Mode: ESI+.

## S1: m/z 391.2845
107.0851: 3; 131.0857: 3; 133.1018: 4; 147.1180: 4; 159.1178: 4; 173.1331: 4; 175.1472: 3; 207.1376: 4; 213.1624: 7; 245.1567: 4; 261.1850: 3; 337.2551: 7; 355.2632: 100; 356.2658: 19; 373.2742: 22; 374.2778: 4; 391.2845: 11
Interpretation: [M+H-H2O]+, C24H40O5, CC(CCC(=O)O)C1CCC2C3C(O)CC4CC(O)CCC4(C)C3CC(O)C12C, cholic acid [level 2] The spectrum does not separate it from CC(CCC(=O)O)C1CCC2(O)C3C(O)CC4CC(O)CCC4(C)C3CCC12C. Retention 5.3 min.
Assigned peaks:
  107.0851 = C8H11+
  131.0857 = C10H11+
  133.1018 = C10H13+
  147.1180 = C11H15+
  159.1178 = C12H15+
  173.1331 = C13H17+
  207.1376 = C13H19O2+
  261.1850 = C17H25O2+
  355.2632 = C24H35O2+ (2 H2O lost)
  373.2742 = C24H37O3+ (H2O lost)
  391.2845 = C24H39O4+ precursor

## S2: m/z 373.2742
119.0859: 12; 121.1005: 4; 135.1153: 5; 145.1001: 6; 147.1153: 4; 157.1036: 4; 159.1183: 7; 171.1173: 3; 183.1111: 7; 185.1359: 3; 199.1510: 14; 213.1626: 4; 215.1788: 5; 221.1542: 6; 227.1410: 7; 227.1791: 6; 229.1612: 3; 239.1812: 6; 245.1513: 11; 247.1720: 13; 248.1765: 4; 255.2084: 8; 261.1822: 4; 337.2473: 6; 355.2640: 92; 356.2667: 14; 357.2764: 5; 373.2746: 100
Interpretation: Composition C24H37O3+; not identified further. Retention 5.2 min.
Assigned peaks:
  119.0859 = C9H11+
  121.1005 = C9H13+
  215.1788 = C16H23+
  221.1542 = C14H21O2+
  227.1791 = C17H23+
  355.2640 = C24H35O2+ (H2O lost)
  373.2746 = C24H37O3+ precursor

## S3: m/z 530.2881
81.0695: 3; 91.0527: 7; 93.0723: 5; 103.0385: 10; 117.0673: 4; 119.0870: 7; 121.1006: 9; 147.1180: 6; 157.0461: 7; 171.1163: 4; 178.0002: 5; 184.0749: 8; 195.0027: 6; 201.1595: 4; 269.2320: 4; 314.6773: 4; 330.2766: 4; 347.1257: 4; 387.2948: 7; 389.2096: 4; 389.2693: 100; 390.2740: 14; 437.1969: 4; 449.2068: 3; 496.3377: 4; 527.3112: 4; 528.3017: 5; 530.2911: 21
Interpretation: Composition C26H45NO8P+; not identified further. Retention 7.2 min.
Assigned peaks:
  103.0385 = C4H7O3+
  121.1006 = C9H13+
  171.1163 = C13H15+
  389.2693 = C24H37O4+
  530.2911 = C26H45NO8P+ precursor

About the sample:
Organism: Mus musculus
MS platform: maXis
Sample metadata: treatment: control with PIC; material: small intestine
Dataset: CalTech murine model autism study
Keywords: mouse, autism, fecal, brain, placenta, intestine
